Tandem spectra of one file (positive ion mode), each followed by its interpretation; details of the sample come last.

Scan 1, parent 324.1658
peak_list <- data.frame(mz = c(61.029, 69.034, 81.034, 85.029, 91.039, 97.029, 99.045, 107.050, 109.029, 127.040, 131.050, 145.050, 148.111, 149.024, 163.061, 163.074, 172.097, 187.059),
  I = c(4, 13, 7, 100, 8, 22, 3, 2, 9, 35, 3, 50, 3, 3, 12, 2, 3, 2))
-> Likely formula C13H22O8 ([M+NH4]+, ion C13H26NO8+). (p = 0.93). Elutes at 3.8 min.
Peak formulas, by exact mass: 61.029: C2H5O2+ | 69.034: C4H5O+ | 81.034: C5H5O+ | 85.029: C4H5O2+ | 91.039: C3H7O3+ | 97.029: C5H5O2+ | 109.029: C6H5O2+ | 127.040: C6H7O3+ | 145.050: C6H9O4+ | 163.061: C6H11O5+

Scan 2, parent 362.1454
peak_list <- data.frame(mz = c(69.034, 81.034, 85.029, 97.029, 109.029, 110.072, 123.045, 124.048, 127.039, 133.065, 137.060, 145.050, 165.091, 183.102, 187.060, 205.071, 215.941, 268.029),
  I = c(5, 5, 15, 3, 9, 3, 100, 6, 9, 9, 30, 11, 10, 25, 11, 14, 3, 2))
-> Likely formula C15H20O9 ([M+NH4]+, ion C15H24NO9+). Class: Organooxygen compounds. (p = 0.99). Elutes at 4.6 min.
Peak formulas, by exact mass: 69.034: C4H5O+ | 81.034: C5H5O+ | 85.029: C4H5O2+ | 109.029: C6H5O2+ | 123.045: C7H7O2+ | 127.039: C6H7O3+ | 133.065: C9H9O+ | 137.060: C8H9O2+ | 145.050: C6H9O4+ | 183.102: C10H15O3+ | 187.060: C8H11O5+ | 205.071: C8H13O6+

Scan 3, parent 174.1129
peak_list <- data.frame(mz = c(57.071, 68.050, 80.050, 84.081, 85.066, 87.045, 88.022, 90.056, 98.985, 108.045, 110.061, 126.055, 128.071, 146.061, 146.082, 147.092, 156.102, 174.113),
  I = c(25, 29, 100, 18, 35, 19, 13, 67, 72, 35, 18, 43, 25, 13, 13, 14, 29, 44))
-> Likely formula C8H15NO3 ([M+H]+, ion C8H16NO3+). (p = 0.94). Elutes at 4.5 min.
Peak formulas, by exact mass: 57.071: C4H9+ | 68.050: C4H6N+ | 80.050: C5H6N+ | 84.081: C5H10N+ | 85.066: C5H9O+ | 87.045: C4H7O2+ | 90.056: C3H8NO2+ | 108.045: C6H6NO+ | 110.061: C6H8NO+ | 126.055: C6H8NO2+ | 128.071: C6H10NO2+ | 146.082: C6H12NO3+ | 156.102: C8H14NO2+ | 174.113: precursor

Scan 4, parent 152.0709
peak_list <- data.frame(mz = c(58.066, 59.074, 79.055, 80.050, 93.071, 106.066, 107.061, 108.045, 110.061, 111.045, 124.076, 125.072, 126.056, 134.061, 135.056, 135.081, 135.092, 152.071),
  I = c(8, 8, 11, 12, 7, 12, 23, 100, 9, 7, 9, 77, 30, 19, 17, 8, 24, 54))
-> The ion is C8H10NO2+. (p = 0.99). Elutes at 4.1 min.
Peak formulas, by exact mass: 79.055: C6H7+ | 80.050: C5H6N+ | 93.071: C7H9+ | 106.066: C7H8N+ | 108.045: C6H6NO+ | 110.061: C6H8NO+ | 111.045: C6H7O2+ | 124.076: C7H10NO+ | 126.056: C6H8NO2+ | 134.061: C8H8NO+ | 152.071: precursor

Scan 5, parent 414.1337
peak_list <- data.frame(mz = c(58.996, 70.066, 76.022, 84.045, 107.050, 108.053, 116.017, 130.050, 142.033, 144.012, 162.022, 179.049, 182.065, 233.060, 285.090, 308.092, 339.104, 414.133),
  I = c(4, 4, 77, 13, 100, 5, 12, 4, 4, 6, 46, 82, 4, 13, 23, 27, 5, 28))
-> Putatively S-(4-Hydroxybenzyl)glutathione (C17H23N3O7S, [M+H]+): NC(CCC(=O)NC(CSCc1ccc(O)cc1)C(=O)NCC(=O)O)C(=O)O Ambiguous: C=CC=CC=CC(=O)NC(CCC(=O)NC(CS)C(=O)NCC(=O)O)C(=O)O fits too. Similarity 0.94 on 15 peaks. Elutes at 4.0 min.
Peak formulas, by exact mass: 58.996: C2H3S+ | 76.022: C2H6NS+ | 84.045: C4H6NO+ | 107.050: C7H7O+ | 116.017: C4H6NOS+ | 130.050: C5H8NO3+ | 142.033: C6H8NOS+ | 144.012: C5H6NO2S+ | 162.022: C5H8NO3S+ | 179.049: C5H11N2O3S+ | 182.065: C9H12NOS+ | 308.092: C10H18N3O6S+ | 414.133: precursor

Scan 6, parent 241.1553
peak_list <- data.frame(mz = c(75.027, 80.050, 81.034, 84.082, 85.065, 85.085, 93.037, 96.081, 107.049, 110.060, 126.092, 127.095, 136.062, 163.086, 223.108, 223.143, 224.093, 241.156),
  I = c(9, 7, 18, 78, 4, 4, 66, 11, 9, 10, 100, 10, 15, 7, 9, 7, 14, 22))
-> The ion is C12H21N2O3+. (p = 0.99). Elutes at 4.3 min.
Peak formulas, by exact mass: 80.050: C5H6N+ | 81.034: C5H5O+ | 84.082: C5H10N+ | 85.065: C5H9O+ | 96.081: C6H10N+ | 107.049: C7H7O+ | 110.060: C6H8NO+ | 126.092: C7H12NO+ | 241.156: precursor

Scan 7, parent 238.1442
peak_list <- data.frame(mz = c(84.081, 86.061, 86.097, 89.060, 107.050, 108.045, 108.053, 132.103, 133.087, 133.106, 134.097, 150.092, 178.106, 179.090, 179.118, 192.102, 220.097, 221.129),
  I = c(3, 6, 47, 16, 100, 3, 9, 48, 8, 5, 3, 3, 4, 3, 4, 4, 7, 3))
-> Likely formula C13H19NO3 ([M+H]+, ion C13H20NO3+). (p = 0.98). Elutes at 4.5 min.
Peak formulas, by exact mass: 86.061: C4H8NO+ | 86.097: C5H12N+ | 107.050: C7H7O+ | 132.103: C6H14NO2+

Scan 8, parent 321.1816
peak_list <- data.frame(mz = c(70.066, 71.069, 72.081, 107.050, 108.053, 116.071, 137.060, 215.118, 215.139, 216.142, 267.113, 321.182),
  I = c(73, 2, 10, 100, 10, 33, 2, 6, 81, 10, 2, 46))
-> The ion is C17H25N2O4+. Class: Carboxylic acids and derivatives. (p = 0.97). Elutes at 4.2 min.
Peak formulas, by exact mass: 70.066: C4H8N+ | 72.081: C4H10N+ | 107.050: C7H7O+ | 116.071: C5H10NO2+ | 215.139: C10H19N2O3+ | 321.182: precursor

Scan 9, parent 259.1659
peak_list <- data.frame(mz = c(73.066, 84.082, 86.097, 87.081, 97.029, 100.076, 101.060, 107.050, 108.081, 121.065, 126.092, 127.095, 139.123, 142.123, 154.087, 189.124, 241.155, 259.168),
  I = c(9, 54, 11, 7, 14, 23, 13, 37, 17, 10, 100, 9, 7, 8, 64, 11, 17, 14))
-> Likely formula C12H22N2O4 ([M+H]+, ion C12H23N2O4+). (p = 0.93). Elutes at 4.2 min.
Peak formulas, by exact mass: 73.066: C4H9O+ | 84.082: C5H10N+ | 86.097: C5H12N+ | 87.081: C5H11O+ | 97.029: C5H5O2+ | 100.076: C5H10NO+ | 101.060: C5H9O2+ | 107.050: C7H7O+ | 108.081: C7H10N+ | 121.065: C8H9O+ | 126.092: C7H12NO+ | 139.123: C8H15N2+ | 142.123: C8H16NO+ | 154.087: C8H12NO2+ | 189.124: C8H17N2O3+ | 259.168: precursor

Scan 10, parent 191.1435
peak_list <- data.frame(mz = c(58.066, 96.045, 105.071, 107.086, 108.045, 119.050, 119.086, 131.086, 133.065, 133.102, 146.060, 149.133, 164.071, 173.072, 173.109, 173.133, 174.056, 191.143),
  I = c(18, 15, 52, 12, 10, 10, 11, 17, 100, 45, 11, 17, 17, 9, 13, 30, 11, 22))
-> The ion is C13H19O+. (p = 1.00). Elutes at 4.4 min.
Peak formulas, by exact mass: 105.071: C8H9+ | 107.086: C8H11+ | 119.050: C8H7O+ | 119.086: C9H11+ | 131.086: C10H11+ | 133.065: C9H9O+ | 133.102: C10H13+ | 149.133: C11H17+ | 173.133: C13H17+ | 191.143: precursor

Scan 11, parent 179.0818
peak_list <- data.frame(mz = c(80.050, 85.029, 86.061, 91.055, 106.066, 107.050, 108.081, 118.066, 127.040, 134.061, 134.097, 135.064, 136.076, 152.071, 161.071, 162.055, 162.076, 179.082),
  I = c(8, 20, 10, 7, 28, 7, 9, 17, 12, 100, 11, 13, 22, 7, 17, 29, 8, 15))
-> The ion is C9H11N2O2+. (p = 1.00). Elutes at 3.5 min.
Peak formulas, by exact mass: 80.050: C5H6N+ | 85.029: C4H5O2+ | 86.061: C4H8NO+ | 91.055: C7H7+ | 106.066: C7H8N+ | 107.050: C7H7O+ | 108.081: C7H10N+ | 118.066: C8H8N+ | 134.061: C8H8NO+ | 136.076: C8H10NO+ | 152.071: C8H10NO2+ | 161.071: C9H9N2O+ | 162.055: C9H8NO2+ | 179.082: precursor

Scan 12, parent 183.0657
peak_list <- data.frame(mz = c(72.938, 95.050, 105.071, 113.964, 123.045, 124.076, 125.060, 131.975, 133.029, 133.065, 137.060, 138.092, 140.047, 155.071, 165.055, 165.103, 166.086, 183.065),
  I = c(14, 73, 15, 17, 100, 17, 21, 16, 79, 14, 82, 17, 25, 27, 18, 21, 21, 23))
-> The ion is C9H11O4+. (p = 1.00). Elutes at 4.5 min.
Possible structures for C9H10O4 [M+H]+ (probability): 0.15 Syringaldehyde, COc1cc(C=O)cc(OC)c1O | 0.09 2-hydroxy-4,6-dimethoxybenzaldehyde, COc1cc(O)c(C=O)c(OC)c1 | 0.06 CC(=O)OC1C(=O)OC2C=CCC21 | 0.70 none of these
Peak formulas, by exact mass: 95.050: C6H7O+ | 105.071: C8H9+ | 123.045: C7H7O2+ | 125.060: C7H9O2+ | 133.029: C8H5O2+ | 137.060: C8H9O2+ | 140.047: C7H8O3+• | 155.071: C8H11O3+ | 165.055: C9H9O3+ | 183.065: precursor

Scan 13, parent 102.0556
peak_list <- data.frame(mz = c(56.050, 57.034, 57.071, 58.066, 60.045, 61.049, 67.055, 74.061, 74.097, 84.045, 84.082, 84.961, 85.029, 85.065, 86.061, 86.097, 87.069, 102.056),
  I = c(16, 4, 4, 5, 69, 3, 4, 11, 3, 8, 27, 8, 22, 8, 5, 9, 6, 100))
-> The ion is C4H8NO2+. (p = 0.99). Elutes at 3.5 min.
Peak formulas, by exact mass: 56.050: C3H6N+ | 57.034: C3H5O+ | 58.066: C3H8N+ | 60.045: C2H6NO+ | 74.061: C3H8NO+ | 84.045: C4H6NO+ | 85.029: C4H5O2+ | 102.056: precursor

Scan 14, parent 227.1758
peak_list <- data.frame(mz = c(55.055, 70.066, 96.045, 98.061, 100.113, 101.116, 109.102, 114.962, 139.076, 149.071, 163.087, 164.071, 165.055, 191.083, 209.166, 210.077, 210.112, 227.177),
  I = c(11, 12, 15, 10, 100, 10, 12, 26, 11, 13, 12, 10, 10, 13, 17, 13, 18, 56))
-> The ion is C12H23N2O2+. (p = 0.98). Elutes at 3.5 min.
Peak formulas, by exact mass: 55.055: C4H7+ | 70.066: C4H8N+ | 96.045: C5H6NO+ | 98.061: C5H8NO+ | 100.113: C6H14N+ | 109.102: C8H13+ | 139.076: C8H11O2+ | 209.166: C12H21N2O+ | 227.177: precursor

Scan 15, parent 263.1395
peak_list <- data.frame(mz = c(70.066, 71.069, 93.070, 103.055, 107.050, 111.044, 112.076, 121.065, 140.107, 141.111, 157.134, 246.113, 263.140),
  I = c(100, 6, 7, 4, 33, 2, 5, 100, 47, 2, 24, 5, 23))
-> The ion is C14H19N2O3+. Class: Carboxylic acids and derivatives. (p = 0.99). Elutes at 4.5 min.
Peak formulas, by exact mass: 70.066: C4H8N+ | 93.070: C7H9+ | 103.055: C8H7+ | 107.050: C7H7O+ | 112.076: C6H10NO+ | 121.065: C8H9O+ | 140.107: C8H14NO+ | 246.113: C14H16NO3+ | 263.140: precursor

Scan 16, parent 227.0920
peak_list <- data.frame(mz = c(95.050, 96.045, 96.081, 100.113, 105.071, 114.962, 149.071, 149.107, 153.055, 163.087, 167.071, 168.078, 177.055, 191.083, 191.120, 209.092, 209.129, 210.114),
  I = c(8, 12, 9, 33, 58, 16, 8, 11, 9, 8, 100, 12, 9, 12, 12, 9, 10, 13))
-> The ion is C11H15O5+. (p = 0.94). Elutes at 4.3 min.
Possible structures for C11H14O5 [M+H]+ (probability): 0.06 COC(=O)C1CC(CO)=CC2COC(=O)C21 | 0.04 C=C1C2OC(OC)C3C1C1OC1C3(CO)O2 | 0.90 none of these
Peak formulas, by exact mass: 95.050: C6H7O+ | 105.071: C8H9+ | 153.055: C8H9O3+ | 167.071: C9H11O3+ | 168.078: C9H12O3+• | 177.055: C10H9O3+

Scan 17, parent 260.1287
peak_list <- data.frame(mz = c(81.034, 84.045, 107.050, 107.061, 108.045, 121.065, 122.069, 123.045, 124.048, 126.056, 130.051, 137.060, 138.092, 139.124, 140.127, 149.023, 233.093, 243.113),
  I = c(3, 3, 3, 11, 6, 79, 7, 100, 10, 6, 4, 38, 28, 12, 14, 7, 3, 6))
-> Likely formula C15H17NO3 ([M+H]+, ion C15H18NO3+). (p = 0.99). Elutes at 3.5 min.
Possible structures for C15H17NO3 [M+H]+ (probability): 0.11 Norbelladine, Oc1ccc(CCNCc2ccc(O)c(O)c2)cc1 | 0.89 none of these
Peak formulas, by exact mass: 108.045: C6H6NO+ | 121.065: C8H9O+ | 123.045: C7H7O2+ | 126.056: C6H8NO2+ | 130.051: C5H8NO3+ | 137.060: C8H9O2+ | 138.092: C8H12NO+ | 149.023: C8H5O3+

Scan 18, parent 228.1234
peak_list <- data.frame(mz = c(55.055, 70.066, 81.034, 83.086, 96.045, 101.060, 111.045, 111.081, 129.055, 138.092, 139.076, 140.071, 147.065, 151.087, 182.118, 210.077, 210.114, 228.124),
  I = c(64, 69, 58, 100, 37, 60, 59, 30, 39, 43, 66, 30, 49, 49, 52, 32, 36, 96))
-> The ion is C11H18NO4+. (p = 1.00). Elutes at 3.7 min.
Peak formulas, by exact mass: 55.055: C4H7+ | 70.066: C4H8N+ | 81.034: C5H5O+ | 83.086: C6H11+ | 96.045: C5H6NO+ | 101.060: C5H9O2+ | 111.045: C6H7O2+ | 111.081: C7H11O+ | 129.055: C6H9O3+ | 138.092: C8H12NO+ | 139.076: C8H11O2+ | 140.071: C7H10NO2+ | 147.065: C6H11O4+ | 182.118: C10H16NO2+ | 210.114: C11H16NO3+ | 228.124: precursor

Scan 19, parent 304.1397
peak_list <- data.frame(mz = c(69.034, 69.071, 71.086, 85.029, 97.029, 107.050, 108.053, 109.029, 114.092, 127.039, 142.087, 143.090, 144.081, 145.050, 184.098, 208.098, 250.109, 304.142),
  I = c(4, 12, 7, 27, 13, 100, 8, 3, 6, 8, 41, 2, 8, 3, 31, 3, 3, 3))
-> The ion is C13H22NO7+. (p = 1.00). Elutes at 4.1 min.
Peak formulas, by exact mass: 69.034: C4H5O+ | 69.071: C5H9+ | 71.086: C5H11+ | 85.029: C4H5O2+ | 97.029: C5H5O2+ | 107.050: C7H7O+ | 114.092: C6H12NO+ | 127.039: C6H7O3+ | 142.087: C7H12NO2+ | 144.081: C10H10N+ | 184.098: C9H14NO3+ | 304.142: precursor

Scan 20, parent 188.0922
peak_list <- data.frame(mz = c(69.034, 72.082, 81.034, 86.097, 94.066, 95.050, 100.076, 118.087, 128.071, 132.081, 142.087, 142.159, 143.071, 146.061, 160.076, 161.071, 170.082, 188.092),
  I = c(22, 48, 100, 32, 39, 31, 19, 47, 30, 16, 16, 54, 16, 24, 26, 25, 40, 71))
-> The ion is C8H14NO4+. (p = 0.99). Elutes at 3.5 min.
Peak formulas, by exact mass: 69.034: C4H5O+ | 72.082: C4H10N+ | 81.034: C5H5O+ | 86.097: C5H12N+ | 94.066: C6H8N+ | 95.050: C6H7O+ | 100.076: C5H10NO+ | 118.087: C5H12NO2+ | 128.071: C6H10NO2+ | 142.087: C7H12NO2+ | 143.071: C7H11O3+ | 170.082: C8H12NO3+ | 188.092: precursor

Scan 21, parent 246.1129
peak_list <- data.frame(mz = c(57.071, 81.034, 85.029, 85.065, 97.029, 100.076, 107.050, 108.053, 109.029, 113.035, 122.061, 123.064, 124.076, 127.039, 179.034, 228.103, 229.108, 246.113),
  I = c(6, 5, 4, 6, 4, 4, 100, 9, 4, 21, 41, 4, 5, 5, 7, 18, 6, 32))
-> The ion is C14H16NO3+. (p = 1.00). Elutes at 4.3 min.
Peak formulas, by exact mass: 57.071: C4H9+ | 81.034: C5H5O+ | 85.029: C4H5O2+ | 85.065: C5H9O+ | 97.029: C5H5O2+ | 107.050: C7H7O+ | 122.061: C7H8NO+ | 124.076: C7H10NO+ | 127.039: C6H7O3+ | 228.103: C14H14NO2+ | 246.113: precursor

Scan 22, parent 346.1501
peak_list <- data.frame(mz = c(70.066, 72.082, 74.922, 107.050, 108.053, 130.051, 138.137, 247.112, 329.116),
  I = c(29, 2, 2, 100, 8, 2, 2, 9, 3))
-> The ion is C15H24NO8+. (p = 0.99). Elutes at 3.9 min.
Peak formulas, by exact mass: 107.050: C7H7O+

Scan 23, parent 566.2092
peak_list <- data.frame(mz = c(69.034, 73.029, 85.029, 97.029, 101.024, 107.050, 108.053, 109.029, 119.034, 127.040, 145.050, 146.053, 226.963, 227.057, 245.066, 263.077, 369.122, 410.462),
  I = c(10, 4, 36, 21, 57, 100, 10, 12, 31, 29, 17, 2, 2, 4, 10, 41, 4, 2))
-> Likely formula C23H32O15 ([M+NH4]+, ion C23H36NO15+). Class: Saccharolipids. (p = 0.97). Elutes at 4.6 min.
Peak formulas, by exact mass: 69.034: C4H5O+ | 73.029: C3H5O2+ | 85.029: C4H5O2+ | 97.029: C5H5O2+ | 101.024: C4H5O3+ | 107.050: C7H7O+ | 109.029: C6H5O2+ | 119.034: C4H7O4+ | 127.040: C6H7O3+ | 145.050: C6H9O4+ | 245.066: C10H13O7+ | 263.077: C10H15O8+

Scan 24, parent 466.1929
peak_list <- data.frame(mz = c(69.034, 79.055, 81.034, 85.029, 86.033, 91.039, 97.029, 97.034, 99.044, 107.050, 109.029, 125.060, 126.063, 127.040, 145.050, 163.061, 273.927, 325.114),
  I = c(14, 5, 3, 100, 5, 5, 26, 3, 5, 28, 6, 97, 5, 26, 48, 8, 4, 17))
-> Likely formula C19H28O12 ([M+NH4]+, ion C19H32NO12+). Class: Organooxygen compounds. (p = 0.99). Elutes at 3.6 min.
Peak formulas, by exact mass: 69.034: C4H5O+ | 79.055: C6H7+ | 85.029: C4H5O2+ | 91.039: C3H7O3+ | 97.029: C5H5O2+ | 99.044: C5H7O2+ | 107.050: C7H7O+ | 109.029: C6H5O2+ | 125.060: C7H9O2+ | 127.040: C6H7O3+ | 145.050: C6H9O4+ | 163.061: C6H11O5+ | 325.114: C12H21O10+

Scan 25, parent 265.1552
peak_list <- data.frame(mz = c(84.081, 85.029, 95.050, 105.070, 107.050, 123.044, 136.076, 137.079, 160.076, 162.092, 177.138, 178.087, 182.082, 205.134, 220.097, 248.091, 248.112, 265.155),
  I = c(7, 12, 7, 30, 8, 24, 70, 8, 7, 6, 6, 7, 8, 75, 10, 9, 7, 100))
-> The ion is C14H21N2O3+. (p = 0.99). Elutes at 3.5 min.
Peak formulas, by exact mass: 84.081: C5H10N+ | 85.029: C4H5O2+ | 95.050: C6H7O+ | 105.070: C8H9+ | 107.050: C7H7O+ | 123.044: C7H7O2+ | 136.076: C8H10NO+ | 160.076: C10H10NO+ | 162.092: C10H12NO+ | 178.087: C10H12NO2+ | 182.082: C9H12NO3+ | 205.134: C12H17N2O+ | 220.097: C12H14NO3+ | 265.155: precursor

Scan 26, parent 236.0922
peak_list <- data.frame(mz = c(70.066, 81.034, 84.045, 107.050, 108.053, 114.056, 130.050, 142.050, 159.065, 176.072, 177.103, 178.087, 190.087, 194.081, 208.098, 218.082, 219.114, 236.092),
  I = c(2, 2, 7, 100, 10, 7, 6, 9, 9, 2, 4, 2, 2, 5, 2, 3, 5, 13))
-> The ion is C12H14NO4+. (p = 1.00). Elutes at 3.5 min.
Peak formulas, by exact mass: 84.045: C4H6NO+ | 107.050: C7H7O+ | 114.056: C5H8NO2+ | 130.050: C5H8NO3+ | 142.050: C6H8NO3+ | 159.065: C7H11O4+ | 194.081: C10H12NO3+ | 236.092: precursor

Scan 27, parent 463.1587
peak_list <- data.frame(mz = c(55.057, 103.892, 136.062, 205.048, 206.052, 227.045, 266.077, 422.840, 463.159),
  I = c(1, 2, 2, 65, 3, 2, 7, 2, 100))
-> Likely formula C21H28O10 ([M+Na]+, ion C21H28NaO10+). (p = 0.95). Elutes at 4.2 min.
Possible structures for C21H28O10 [M+Na]+ (probability): 0.56 COc1cc(C(O)C(CO)Oc2c(OC)cc(C(O)C(O)CO)cc2OC)ccc1O | 0.44 none of these
Peak formulas, by exact mass: 205.048: C9H10NaO4+ | 266.077: C11H15NaO6+• | 463.159: precursor

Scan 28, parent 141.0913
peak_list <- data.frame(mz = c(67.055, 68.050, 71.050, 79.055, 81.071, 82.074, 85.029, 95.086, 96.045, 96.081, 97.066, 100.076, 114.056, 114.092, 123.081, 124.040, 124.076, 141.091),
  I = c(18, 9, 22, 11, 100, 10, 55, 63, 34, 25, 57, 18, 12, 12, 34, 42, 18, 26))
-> The ion is C8H13O2+. (p = 0.99). Elutes at 4.3 min.
Peak formulas, by exact mass: 67.055: C5H7+ | 71.050: C4H7O+ | 79.055: C6H7+ | 81.071: C6H9+ | 85.029: C4H5O2+ | 95.086: C7H11+ | 97.066: C6H9O+ | 123.081: C8H11O+ | 141.091: precursor

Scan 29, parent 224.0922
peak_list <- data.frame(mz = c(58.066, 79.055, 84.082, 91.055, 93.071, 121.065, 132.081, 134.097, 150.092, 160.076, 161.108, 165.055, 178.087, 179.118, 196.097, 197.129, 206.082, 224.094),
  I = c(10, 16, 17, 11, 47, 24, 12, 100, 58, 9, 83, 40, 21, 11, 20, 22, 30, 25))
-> The ion is C11H14NO4+. (p = 1.00). Elutes at 4.0 min.
Peak formulas, by exact mass: 58.066: C3H8N+ | 79.055: C6H7+ | 84.082: C5H10N+ | 91.055: C7H7+ | 93.071: C7H9+ | 121.065: C8H9O+ | 132.081: C9H10N+ | 134.097: C9H12N+ | 150.092: C9H12NO+ | 160.076: C10H10NO+ | 165.055: C9H9O3+ | 178.087: C10H12NO2+ | 196.097: C10H14NO3+ | 206.082: C11H12NO3+ | 224.094: precursor

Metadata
Organism or sample type: Cyrtopodium glutiniferum
Acquired on: Q Exactive Plus
Preparation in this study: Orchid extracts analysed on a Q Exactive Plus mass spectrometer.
Dataset: Cyrtopodium glutiniferum Atlantic Forest
